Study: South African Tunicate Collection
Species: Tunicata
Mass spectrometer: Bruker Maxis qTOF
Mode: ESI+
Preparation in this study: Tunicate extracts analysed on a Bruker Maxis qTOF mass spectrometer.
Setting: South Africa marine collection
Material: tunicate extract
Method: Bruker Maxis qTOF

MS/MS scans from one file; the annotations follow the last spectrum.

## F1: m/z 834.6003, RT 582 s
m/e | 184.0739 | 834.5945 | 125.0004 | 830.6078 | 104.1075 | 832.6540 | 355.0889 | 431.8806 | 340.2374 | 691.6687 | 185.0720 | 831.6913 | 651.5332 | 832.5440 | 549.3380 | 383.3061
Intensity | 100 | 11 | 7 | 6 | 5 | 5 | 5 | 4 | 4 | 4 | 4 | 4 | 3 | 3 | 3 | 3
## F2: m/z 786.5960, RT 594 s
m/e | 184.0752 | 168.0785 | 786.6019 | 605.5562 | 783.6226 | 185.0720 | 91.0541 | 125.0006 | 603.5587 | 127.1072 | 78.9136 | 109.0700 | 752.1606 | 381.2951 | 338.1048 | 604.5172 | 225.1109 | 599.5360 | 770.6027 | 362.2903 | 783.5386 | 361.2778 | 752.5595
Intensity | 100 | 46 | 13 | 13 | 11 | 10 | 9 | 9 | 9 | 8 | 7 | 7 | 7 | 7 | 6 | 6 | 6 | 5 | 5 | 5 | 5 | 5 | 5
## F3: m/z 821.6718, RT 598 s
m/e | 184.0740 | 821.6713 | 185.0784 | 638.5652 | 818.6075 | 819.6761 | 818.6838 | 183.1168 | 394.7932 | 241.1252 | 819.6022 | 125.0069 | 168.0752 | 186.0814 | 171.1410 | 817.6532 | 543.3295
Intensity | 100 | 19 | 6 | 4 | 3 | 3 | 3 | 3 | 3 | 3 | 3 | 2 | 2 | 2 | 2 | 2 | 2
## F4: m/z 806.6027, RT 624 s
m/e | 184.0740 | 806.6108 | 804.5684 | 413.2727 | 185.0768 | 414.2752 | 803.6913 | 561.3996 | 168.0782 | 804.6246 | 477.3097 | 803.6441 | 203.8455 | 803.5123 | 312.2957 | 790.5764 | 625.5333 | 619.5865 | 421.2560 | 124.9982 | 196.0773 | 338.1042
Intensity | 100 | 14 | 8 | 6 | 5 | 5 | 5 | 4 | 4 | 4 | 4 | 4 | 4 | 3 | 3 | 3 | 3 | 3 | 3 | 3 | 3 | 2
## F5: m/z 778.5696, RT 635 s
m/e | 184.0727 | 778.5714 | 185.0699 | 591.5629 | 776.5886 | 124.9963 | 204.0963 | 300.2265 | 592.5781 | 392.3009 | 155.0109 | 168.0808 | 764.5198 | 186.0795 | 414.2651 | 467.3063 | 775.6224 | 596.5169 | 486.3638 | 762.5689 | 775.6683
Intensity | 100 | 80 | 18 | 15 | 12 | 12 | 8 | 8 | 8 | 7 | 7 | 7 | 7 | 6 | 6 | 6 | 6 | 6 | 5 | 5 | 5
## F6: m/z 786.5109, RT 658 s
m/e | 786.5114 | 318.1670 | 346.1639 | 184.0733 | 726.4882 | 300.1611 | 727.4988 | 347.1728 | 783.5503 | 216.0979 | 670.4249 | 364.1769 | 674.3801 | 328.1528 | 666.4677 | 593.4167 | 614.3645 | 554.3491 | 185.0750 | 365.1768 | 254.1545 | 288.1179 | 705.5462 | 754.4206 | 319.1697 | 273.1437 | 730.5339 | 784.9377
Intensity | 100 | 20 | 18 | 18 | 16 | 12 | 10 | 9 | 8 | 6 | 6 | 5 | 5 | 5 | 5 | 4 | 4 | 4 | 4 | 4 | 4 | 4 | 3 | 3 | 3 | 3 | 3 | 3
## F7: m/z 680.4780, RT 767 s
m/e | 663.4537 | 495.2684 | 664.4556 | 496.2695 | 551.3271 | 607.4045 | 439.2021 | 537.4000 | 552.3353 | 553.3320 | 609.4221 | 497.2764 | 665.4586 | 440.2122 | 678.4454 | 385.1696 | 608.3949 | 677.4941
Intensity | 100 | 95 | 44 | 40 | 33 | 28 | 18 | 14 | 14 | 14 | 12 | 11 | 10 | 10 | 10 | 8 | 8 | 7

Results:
F1 (834.6003): [M+H]+ of PC 40:6, C48H84NO8P (rule-based lipid annotation).
Peak formulas, by exact mass: 104.1075: C5H14NO+ | 125.0004: C2H6O4P+ | 184.0739: C5H15NO4P+ | 834.5945: C48H85NO8P+ precursor
F2 (786.5960): Fragments are those of a phosphatidylcholine. Mass fits PC 36:2, C44H84NO8P, as [M+H]+. Only the total of carbons and double bonds is known.
Peak formulas, by exact mass: 91.0541: C7H7+ | 125.0006: C2H6O4P+ | 168.0785: C5H15NO3P+ | 225.1109: C12H17O4+ | 362.2903: C19H40NO5+ | 599.5360: C40H71O3+ | 752.5595: C43H79NO7P+ | 786.6019: C44H85NO8P+ precursor
F3 (821.6718): The ion is C45H94N2O8P+.
Peak formulas, by exact mass: 184.0740: C5H15NO4P+ | 821.6713: C45H94N2O8P+ precursor
F4 (806.6027): Precursor ion composition C47H85NO7P+; no structure assigned.
Peak formulas, by exact mass: 168.0782: C5H15NO3P+ | 184.0740: C5H15NO4P+ | 806.6108: C47H85NO7P+ precursor
F5 (778.5696): Formula only (level 4): ion C45H81NO7P+; adduct uncertain.
Peak formulas, by exact mass: 155.0109: C3H8O5P+ | 168.0808: C12H10N+ | 184.0727: C5H15NO4P+ | 778.5714: C45H81NO7P+ precursor
F6 (786.5109): Formula only (level 4): ion C45H73NO8P+; adduct uncertain.
Peak formulas, by exact mass: 184.0733: C5H15NO4P+ | 254.1545: C17H20NO+ | 300.1611: C18H22NO3+ | 318.1670: C11H29NO7P+ | 365.1768: C23H25O4+ | 614.3645: C35H53NO6P+ | 666.4677: C41H65NO4P+ | 670.4249: C39H61NO6P+ | 674.3801: C37H57NO8P+ | 726.4882: C43H69NO6P+ | 786.5114: C45H73NO8P+ precursor
F7 (680.4780): The ion is C42H67NO4P+.
Peak formulas, by exact mass: 439.2021: C26H32O4P+ | 495.2684: C30H40O4P+ | 551.3271: C34H48O4P+ | 663.4537: C42H64O4P+
